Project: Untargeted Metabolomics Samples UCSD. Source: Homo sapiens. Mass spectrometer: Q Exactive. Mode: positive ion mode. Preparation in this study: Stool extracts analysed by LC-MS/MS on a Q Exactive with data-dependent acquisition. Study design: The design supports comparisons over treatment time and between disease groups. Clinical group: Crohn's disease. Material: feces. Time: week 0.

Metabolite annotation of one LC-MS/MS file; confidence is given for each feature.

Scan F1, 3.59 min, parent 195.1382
73.029[19.1%] = C3H5O2+
83.930[15.7%]
89.060[100.0%]
109.959[44.9%]
113.964[29.6%]
121.101[26.8%] = C9H13+ (C3H6O2 lost)
125.964[19.5%]
126.972[15.7%]
131.951[24.2%]
133.086[24.8%]
135.044[20.3%]
135.117[19.0%] = C10H15+ (C2H4O2 lost)
137.096[45.9%] = C9H13O+ (C3H6O lost)
149.132[13.4%] = C11H17+ (CH2O2 lost)
149.961[21.8%]
153.948[14.6%]
172.978[15.5%]
195.138[19.6%] = C12H19O2+ (precursor)
Annotation: Ion C12H19O2+, likely [M+H]+ of C12H18O2; structure open. (p = 0.90)

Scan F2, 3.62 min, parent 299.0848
89.060[9.9%]
117.057[27.1%] = C8H7N+•
118.061[3.5%]
118.065[2.5%]
133.086[3.0%]
140.017[100.0%] = C6H6NOS+
141.020[5.3%]
148.022[2.9%]
182.027[34.3%] = C8H8NO2S+
183.031[2.1%]
271.144[3.8%]
283.175[3.4%]
299.085[5.3%] = C16H15N2O2S+ (precursor)
Annotation: Ion C16H15N2O2S+, likely [M+H]+ of C16H14N2O2S; structure open. (p = 0.99).
Chance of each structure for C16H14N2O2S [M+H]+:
- CC(=O)Nc1ccc(O)c(Sc2c[nH]c3ccccc23)c1 (in silico), p=17%
- something else, p=83%

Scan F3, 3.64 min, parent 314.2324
53.898[4.2%]
60.081[11.5%] = C3H10N+
64.978[15.1%]
85.028[100.0%] = C4H5O2+
86.984[4.8%]
90.977[22.7%]
91.892[4.3%]
109.101[7.5%] = C8H13+
149.060[5.8%] = C9H9O2+
153.127[13.0%] = C10H17O+
226.074[4.7%]
241.097[18.3%]
244.824[5.2%]
246.945[6.5%]
255.113[18.2%]
255.159[7.1%] = C14H23O4+ (C3H9N lost)
283.108[25.9%]
314.232[37.2%] = C17H32NO4+ (precursor)
Annotation: Level 3: CAR 10:1 | C17H31NO4 | [M+H]+.

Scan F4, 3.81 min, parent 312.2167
60.081[5.5%] = C3H10N+
67.054[3.7%]
69.070[2.3%]
81.070[10.0%] = C6H9+
85.028[100.0%] = C4H5O2+
86.032[3.9%]
95.049[3.9%]
123.117[11.9%] = C9H15+
133.101[2.1%]
144.102[2.9%]
151.112[14.4%] = C10H15O+
169.122[18.2%] = C10H17O2+
170.126[2.1%]
253.143[29.4%] = C14H21O4+ (C3H9N lost)
254.147[4.5%]
312.217[28.1%] = C17H30NO4+ (precursor)
Annotation: [M+H]+ of CAR 10:2, C17H29NO4 (rule-based lipid annotation).

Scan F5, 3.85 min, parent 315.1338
60.081[14.4%] = C3H10N+
64.978[22.6%]
81.070[10.8%] = C6H9+
85.028[100.0%] = C4H5O2+
90.977[13.0%]
91.890[7.2%]
109.065[5.8%] = C7H9O+
127.076[6.7%] = C7H11O2+
179.947[5.6%]
227.118[21.5%] = C14H15N2O+ (C3H4O3 lost)
243.113[27.9%] = C14H15N2O2+ (C3H4O2 lost)
246.112[10.6%] = C14H16NO3+ (C3H3NO lost)
255.113[15.6%] = C15H15N2O2+ (C2H4O2 lost)
269.128[17.4%] = C16H17N2O2+ (CH2O2 lost)
271.172[6.7%]
287.139[21.4%] = C16H19N2O3+ (CO lost)
297.123[17.4%] = C17H17N2O3+ (H2O lost)
315.134[48.5%] = C17H19N2O4+ (precursor)
Annotation: The ion is C17H19N2O4+. (p = 0.98)

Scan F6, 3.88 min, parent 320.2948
58.066[20.9%] = C3H8N+
64.937[3.6%]
80.948[10.5%]
90.977[7.5%]
91.054[47.2%] = C7H7+
98.041[4.3%]
106.096[4.3%]
114.114[4.4%]
122.909[4.6%]
189.877[4.5%]
224.909[5.3%]
226.224[4.5%]
228.232[24.7%] = C14H30NO+ (C7H8 lost)
268.725[5.5%]
306.061[5.1%]
311.334[5.3%]
320.294[100.0%] = C21H38NO+ (precursor)
Annotation: The ion is C21H38NO+. (p = 0.95).
Chance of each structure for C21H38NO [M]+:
- benzyl-(2-hydroxydodecyl)-dimethylazanium, CCCCCCCCCCC(O)C[N+](C)(C)Cc1ccccc1, p=28%
- benzyl-(5-hydroxydodecyl)-dimethylazanium, CCCCCCCC(O)CCCC[N+](C)(C)Cc1ccccc1, p=5%
- benzyl-(11-hydroxydodecyl)-dimethylazanium, CC(O)CCCCCCCCCC[N+](C)(C)Cc1ccccc1, p=4%
- benzyl-(7-hydroxydodecyl)-dimethylazanium, CCCCCC(O)CCCCCC[N+](C)(C)Cc1ccccc1, p=4%
- benzyl-(3-hydroxydodecyl)-dimethylazanium, CCCCCCCCCC(O)CC[N+](C)(C)Cc1ccccc1, p=4%
- something else, p=55%

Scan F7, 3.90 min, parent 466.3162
76.039[60.9%] = C2H6NO2+
107.086[14.9%] = C8H11+
158.081[40.0%] = C7H12NO3+ (piece *C(C)CCC(O)=NCC(=O)O)
159.117[20.7%] = C12H15+
199.148[26.6%] = C15H19+
209.133[54.6%] = C16H17+
211.148[13.4%] = C16H19+
213.164[33.3%] = C16H21+
225.164[14.3%] = C17H21+
227.143[36.2%] = C16H19O+
227.179[21.3%] = C17H23+
319.242[50.0%] = C24H31+
320.245[15.9%]
337.252[84.4%] = C24H33O+
338.256[25.4%]
412.284[100.0%] = C26H38NO3+ (3 H2O lost)
413.288[28.9%]
430.295[21.7%] = C26H40NO4+ (2 H2O lost)
Annotation: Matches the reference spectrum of glycocholic acid. Formula C26H43NO6, ion [M+H]+, structure CC(CCC(O)=NCC(=O)O)C1CCC2C3C(O)CC4CC(O)CCC4(C)C3CC(O)C12C.

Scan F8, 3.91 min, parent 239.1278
59.050[66.3%] = C3H7O+
65.924[4.3%]
73.029[7.3%] = C3H5O2+
84.960[8.1%]
89.060[37.5%] = C4H9O2+
89.971[4.9%]
105.034[100.0%] = C7H5O+
106.037[7.9%]
120.987[5.5%]
121.101[6.4%] = C9H13+
123.080[6.2%] = C8H11O+
133.086[17.0%] = C6H13O3+
146.060[10.8%]
147.068[17.1%]
163.075[84.0%] = C10H11O2+ (C3H8O2 lost)
164.079[5.6%]
195.123[5.8%]
216.950[11.5%]
Annotation: Ion C13H19O4+, likely [M+H]+ of C13H18O4; structure open. (p = 0.95).
Chance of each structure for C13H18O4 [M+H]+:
- 2-[2-(2-methoxyethoxy)ethoxy]-1-phenylethanone, COCCOCCOCC(=O)c1ccccc1, p=14%
- 1-(2-hydroxypropoxy)propan-2-yl benzoate, CC(O)COCC(C)OC(=O)c1ccccc1, p=9%
- something else, p=77%

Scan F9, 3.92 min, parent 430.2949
76.039[73.3%] = C2H6NO2+
90.977[14.5%]
107.086[17.1%] = C8H11+
133.101[14.6%] = C10H13+
158.081[35.7%] = C7H12NO3+
159.117[21.8%] = C12H15+
199.149[29.4%] = C15H19+
209.133[53.3%] = C16H17+
213.164[29.8%] = C16H21+
227.143[37.0%] = C16H19O+
227.180[16.3%] = C17H23+
319.242[57.1%] = C24H31+
320.245[14.2%]
337.252[84.8%] = C24H33O+ (C2H7NO3 lost)
338.256[22.4%]
412.284[100.0%] = C26H38NO3+ (H2O lost)
413.288[33.4%]
430.294[20.3%] = C26H40NO4+ (precursor)
Annotation: The ion is C26H40NO4+. (p = 1.00)

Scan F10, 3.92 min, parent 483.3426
76.039[23.3%] = C2H6NO2+
158.081[18.2%] = C7H12NO3+ (piece *C(C)CCC(O)=NCC(=O)O)
159.117[7.1%] = C12H15+
199.148[8.2%] = C15H19+
209.133[19.9%] = C16H17+
213.164[13.0%] = C16H21+
225.164[5.2%] = C17H21+
227.143[19.5%] = C16H19O+
227.179[9.3%] = C17H23+
319.242[31.2%] = C24H31+
320.245[8.1%]
337.252[58.1%] = C24H33O+
338.256[13.9%]
412.284[100.0%] = C26H38NO3+ (H9NO3 lost)
413.288[31.0%]
430.295[38.3%] = C26H40NO4+ (2 H2O + NH3 lost)
431.298[13.1%]
448.306[9.5%]
Annotation: Neutral formula C26H43NO6 ([M+NH4]+); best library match glycocholic acid, SMILES CC(CCC(O)=NCC(=O)O)C1CCC2C3C(O)CC4CC(O)CCC4(C)C3CC(O)C12C.

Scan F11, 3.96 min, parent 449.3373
76.039[64.3%] = C2H6NO2+
81.070[12.0%] = C6H9+
90.977[15.7%]
91.892[12.1%]
107.086[20.9%] = C8H11+
133.102[15.0%] = C10H13+
135.117[16.1%] = C10H15+
147.117[18.0%] = C11H15+
149.133[15.6%] = C11H17+
158.081[31.4%] = C7H12NO3+
175.148[16.3%] = C13H19+
201.164[17.7%] = C15H21+
215.179[23.4%] = C16H23+
321.257[39.8%] = C24H33+
339.268[44.7%] = C24H35O+
340.270[12.9%]
414.300[100.0%] = C26H40NO3+ (H2O + NH3 lost)
415.303[20.8%]
Annotation: Best ion formula, uncertain: C26H45N2O4+. (p = 0.54).
Chance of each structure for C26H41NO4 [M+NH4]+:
- CC(CCC(=O)NCC(=O)O)C1CCC2C3CC=C4CC(O)CCC4(C)C3CCC12C, p=12%
- something else, p=88%

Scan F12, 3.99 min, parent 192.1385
72.045[2.5%]
100.076[5.6%] = C5H10NO+ (C7H8 lost)
107.960[5.7%]
110.009[5.6%]
119.049[100.0%] = C8H7O+ (C4H11N lost)
120.053[8.6%]
128.019[17.6%]
129.020[2.0%]
192.138[75.8%] = C12H18NO+ (precursor)
Annotation: The ion is C12H18NO+. Likely class: Benzene and substituted derivatives. (p = 1.00)

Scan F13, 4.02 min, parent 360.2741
59.928[4.1%]
60.081[11.1%] = C3H10N+
83.086[4.3%] = C6H11+
85.028[100.0%] = C4H5O2+
86.032[4.3%]
88.039[4.6%] = C3H6NO2+
90.977[5.2%]
103.039[5.0%] = C4H7O3+
145.050[7.0%] = C6H9O4+
222.102[3.9%]
245.238[3.8%]
249.035[3.7%]
254.168[4.6%]
360.274[57.0%] = C19H38NO5+ (precursor)
Annotation: Lipid: CAR 12:0;O (C19H37NO5, [M+H]+).

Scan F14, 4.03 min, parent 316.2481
60.081[10.4%] = C3H10N+
85.028[100.0%] = C4H5O2+
86.032[4.4%]
90.977[3.3%]
155.143[3.2%] = C10H19O+
257.175[10.0%] = C14H25O4+ (C3H9N lost)
316.248[41.0%] = C17H34NO4+ (precursor)
Annotation: C17H33NO4, seen as [M+H]+: CAR 10:0. The spectrum gives chain length, not branching or attachment site.

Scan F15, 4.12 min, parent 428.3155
69.070[3.7%] = C5H9+
72.081[58.3%] = C4H10N+
90.977[5.6%]
91.054[27.4%] = C7H7+
91.891[6.5%]
111.867[3.5%]
116.107[6.8%] = C6H14NO+
201.063[3.5%]
217.157[3.4%]
228.150[3.5%]
280.817[3.7%]
293.949[4.0%]
300.195[3.8%] = C19H26NO2+
336.252[16.3%] = C20H34NO3+ (C7H8 lost)
367.900[3.5%]
389.439[3.5%]
414.759[3.4%]
428.316[100.0%] = C27H42NO3+ (precursor)
Annotation: The ion is C27H42NO3+. (p = 1.00)

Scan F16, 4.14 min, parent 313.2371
57.070[32.5%] = C4H9+
67.055[16.2%] = C5H7+
69.070[14.5%] = C5H9+
81.070[35.3%] = C6H9+
85.101[100.0%] = C6H13+
90.977[24.8%]
95.085[47.1%] = C7H11+
99.080[14.0%] = C6H11O+
113.096[100.0%] = C7H13O+
121.101[33.5%] = C9H13+
139.112[22.5%] = C9H15O+
155.106[25.2%] = C9H15O2+
165.127[24.7%] = C11H17O+
185.118[16.2%] = C10H17O3+
248.900[22.2%]
277.215[34.4%] = C18H29O2+ (2 H2O lost)
295.227[77.3%] = C18H31O3+ (H2O lost)
296.230[21.1%]
Annotation: The ion is C18H33O4+. (p = 0.99).
Chance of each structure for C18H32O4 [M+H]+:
- 10,12-dioxooctadecanoic acid, CCCCCCC(=O)CC(=O)CCCCCCCCC(=O)O, p=13%
- something else, p=87%

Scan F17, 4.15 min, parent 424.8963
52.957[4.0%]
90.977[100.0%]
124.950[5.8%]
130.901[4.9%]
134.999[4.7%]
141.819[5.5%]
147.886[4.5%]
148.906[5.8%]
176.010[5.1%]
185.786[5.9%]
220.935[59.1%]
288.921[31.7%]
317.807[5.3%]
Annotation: Unknown.

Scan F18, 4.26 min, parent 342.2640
57.070[2.3%]
60.081[10.5%] = C3H10N+
81.070[4.2%] = C6H9+
85.028[100.0%] = C4H5O2+
86.032[4.1%]
87.044[2.3%]
89.060[4.8%]
90.977[5.9%]
133.086[3.0%]
144.102[2.6%]
157.050[2.3%]
163.148[4.0%]
181.159[3.8%]
240.232[9.9%] = C15H30NO+
283.191[6.7%] = C16H27O4+ (C3H9N lost)
342.264[33.9%] = C19H36NO4+ (precursor)
Annotation: [M+H]+ of CAR 12:1, C19H35NO4 (rule-based lipid annotation).

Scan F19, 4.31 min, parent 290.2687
56.050[5.6%] = C3H6N+
57.070[3.5%] = C4H9+
58.066[5.0%] = C3H8N+
60.045[1.0%]
71.086[3.4%] = C5H11+
74.060[8.1%] = C3H8NO+
85.101[1.0%]
86.060[1.0%]
88.076[6.9%] = C4H10NO+
90.977[1.9%]
118.086[2.9%] = C5H12NO2+
121.101[1.7%] = C9H13+
122.081[7.5%] = C4H12NO3+
242.248[33.9%] = C15H32NO+ (CH4O2 lost)
243.251[4.8%]
272.258[1.8%] = C16H34NO2+ (H2O lost)
290.269[100.0%] = C16H36NO3+ (precursor)
Annotation: The ion is C16H36NO3+. (p = 0.99)

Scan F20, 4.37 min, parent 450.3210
76.039[41.3%] = C2H6NO2+
85.065[7.3%] = C5H9O+
121.101[7.6%] = C9H13+
135.117[9.1%] = C10H15+
147.117[10.3%] = C11H15+
149.133[10.6%] = C11H17+
158.081[24.8%] = C7H12NO3+ (piece *C(C)CCC(=O)NCC(=O)O)
161.132[13.5%] = C12H17+
175.148[16.4%] = C13H19+
177.127[7.4%] = C12H17O+
189.164[9.6%] = C14H21+
201.164[22.0%] = C15H21+
215.179[16.3%] = C16H23+
321.257[21.3%] = C24H33+
339.268[29.9%] = C24H35O+
340.271[10.0%]
414.300[100.0%] = C26H40NO3+ (2 H2O lost)
415.303[29.0%]
Annotation: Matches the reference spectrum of Glycoursodeoxycholic acid. Formula C26H43NO5, ion [M+H]+, structure CC(CCC(=O)NCC(=O)O)C1CCC2C3C(O)CC4CC(O)CCC4(C)C3CCC12C.

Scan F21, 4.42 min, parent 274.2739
57.070[2.6%] = C4H9+
58.066[3.6%] = C3H8N+
70.065[3.2%] = C4H8N+
88.076[6.4%] = C4H10NO+
90.977[3.6%]
91.890[2.0%]
91.893[1.5%]
96.107[1.0%]
97.065[1.0%]
102.091[1.9%] = C5H12NO+
104.071[3.6%]
105.074[1.1%]
106.086[4.9%] = C4H12NO2+
113.060[1.0%]
146.844[1.1%]
255.251[1.6%]
256.264[3.7%] = C16H34NO+ (H2O lost)
274.274[100.0%] = C16H36NO2+ (precursor)
Annotation: [M+H]+ of C16H35NO2. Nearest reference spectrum Lauryldiethanolamine, CCCCCCCCCCCCN(CCO)CCO; the fit is partial, so an isomer is as likely. Chain isomers are possible.

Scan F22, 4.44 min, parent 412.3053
60.081[13.1%] = C3H10N+
67.054[8.8%] = C5H7+
69.070[6.7%] = C5H9+
76.039[9.3%] = C2H6NO2+
81.070[7.4%] = C6H9+
85.028[100.0%] = C4H5O2+
90.977[6.5%]
95.086[9.9%] = C7H11+
109.101[6.9%] = C8H13+
121.101[7.0%] = C9H13+
135.117[7.3%] = C10H15+
144.102[5.9%] = C7H14NO2+
145.050[8.1%] = C6H9O4+
147.117[6.0%] = C11H15+
158.081[6.3%] = C7H12NO3+
175.148[5.0%] = C13H19+
339.269[7.4%]
412.305[43.9%] = C23H42NO5+ (precursor)
Annotation: Lipid: CAR 16:2;O (C23H41NO5, [M+H]+).

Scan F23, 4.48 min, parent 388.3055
60.081[10.8%] = C3H10N+
69.070[2.9%]
81.070[2.2%]
85.028[100.0%] = C4H5O2+
86.032[2.6%]
89.060[6.4%]
90.977[3.6%]
91.891[3.1%]
95.085[2.1%]
103.039[3.5%]
133.086[2.7%]
145.050[5.8%] = C6H9O4+
257.867[2.0%]
388.306[45.9%] = C21H42NO5+ (precursor)
Annotation: Lipid: CAR 14:0;O (C21H41NO5, [M+H]+).

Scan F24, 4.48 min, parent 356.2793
55.055[4.5%] = C4H7+
60.081[14.1%] = C3H10N+
69.070[6.3%] = C5H9+
71.086[2.3%]
83.086[8.2%] = C6H11+
85.028[100.0%] = C4H5O2+
86.032[4.4%]
90.977[9.4%]
97.101[14.8%] = C7H13+
111.117[3.4%]
144.102[3.7%]
177.164[5.4%] = C13H21+
195.175[3.8%]
220.935[5.5%]
288.922[3.1%]
297.206[10.1%] = C17H29O4+ (C3H9N lost)
356.279[51.4%] = C20H38NO4+ (precursor)
Annotation: [M+H]+ of CAR 13:1, C20H37NO4 (rule-based lipid annotation).

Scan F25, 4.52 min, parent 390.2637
57.070[7.4%] = C4H9+
60.081[5.8%] = C3H10N+
67.055[3.3%]
71.086[8.1%] = C5H11+
79.054[3.5%]
85.028[100.0%] = C4H5O2+
86.032[4.2%]
91.054[4.2%] = C7H7+
105.070[3.9%]
117.070[4.4%] = C9H9+
119.086[3.3%]
131.086[5.7%] = C10H11+
145.101[3.5%]
149.023[67.4%] = C8H5O3+
159.117[3.1%]
167.034[5.6%] = C8H7O4+
331.190[5.1%] = C20H27O4+ (C3H9N lost)
390.264[24.9%] = C23H36NO4+ (precursor)
Annotation: The ion is C23H36NO4+. (p = 0.99)

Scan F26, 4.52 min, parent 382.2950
60.081[22.4%] = C3H10N+
69.070[64.6%] = C5H9+
81.070[8.1%] = C6H9+
83.086[8.3%] = C6H11+
85.028[98.3%] = C4H5O2+
86.032[4.1%]
90.977[7.6%]
95.086[4.7%] = C7H11+
109.101[21.5%] = C8H13+
123.117[18.5%] = C9H15+
132.011[4.2%]
139.112[6.0%]
144.102[5.0%] = C7H14NO2+
147.117[4.3%] = C11H15+
153.127[4.6%]
203.179[6.5%] = C15H23+
255.159[3.8%]
382.295[100.0%] = C22H40NO4+ (precursor)
Annotation: Level 3: related to CAR 18:2, with -C3H6 (-42.0470 Da). Formula C22H39NO4, [M+H]+. Suggests C3H6 fewer (shorter chain). The formula is firmer than the structure.

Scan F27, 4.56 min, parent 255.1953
69.070[18.4%] = C5H9+
89.060[24.8%]
95.085[42.4%] = C7H11+
107.086[43.4%] = C8H11+
109.101[73.3%] = C8H13+
113.060[26.0%] = C6H9O2+
121.101[44.6%] = C9H13+
133.086[18.7%]
135.117[22.8%] = C10H15+
137.096[23.8%] = C9H13O+
151.112[16.9%] = C10H15O+
161.132[24.7%] = C12H17+ (C3H10O3 lost)
177.164[25.6%] = C13H21+ (C2H6O3 lost)
179.143[19.2%] = C12H19O+ (C3H8O2 lost)
191.180[82.6%] = C14H23+ (CH2O2 + H2O lost)
219.174[40.3%] = C15H23O+ (2 H2O lost)
237.185[100.0%] = C15H25O2+ (H2O lost)
238.188[21.4%]
Annotation: The ion is C15H27O3+. (p = 1.00)

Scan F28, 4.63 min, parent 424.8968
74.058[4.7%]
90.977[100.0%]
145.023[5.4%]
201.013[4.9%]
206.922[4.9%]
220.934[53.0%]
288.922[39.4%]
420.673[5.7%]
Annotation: No confident match or formula.

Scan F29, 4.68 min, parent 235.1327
51.013[3.6%]
57.070[100.0%] = C4H9+
64.938[4.4%]
89.060[6.7%]
90.977[27.3%]
98.919[4.5%]
131.951[8.4%]
152.046[5.3%]
152.947[7.6%]
154.967[8.2%]
161.060[5.7%] = C10H9O2+ (C4H10O lost)
172.978[8.9%]
179.070[54.9%] = C10H11O3+ (C4H8 lost)
180.073[5.6%]
213.922[8.9%]
217.122[10.9%] = C14H17O2+ (H2O lost)
235.133[99.4%] = C14H19O3+ (precursor)
Annotation: Ion C14H19O3+, likely [M+H]+ of C14H18O3; structure open. (p = 0.95).
Chance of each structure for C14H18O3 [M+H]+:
- 7-tert-butyl-5,8-dihydroxy-3,4-dihydro-2H-naphthalen-1-one, CC(C)(C)c1cc(O)c2c(c1O)C(=O)CCC2, p=9%
- 1-(3-acetyl-5-tert-butyl-2-hydroxyphenyl)ethanone, CC(=O)c1cc(C(C)(C)C)cc(C(C)=O)c1O, p=4%
- CC(C)(C)c1cc(C(=O)O)c(O)c2c1CCC2, p=4%
- something else, p=83%
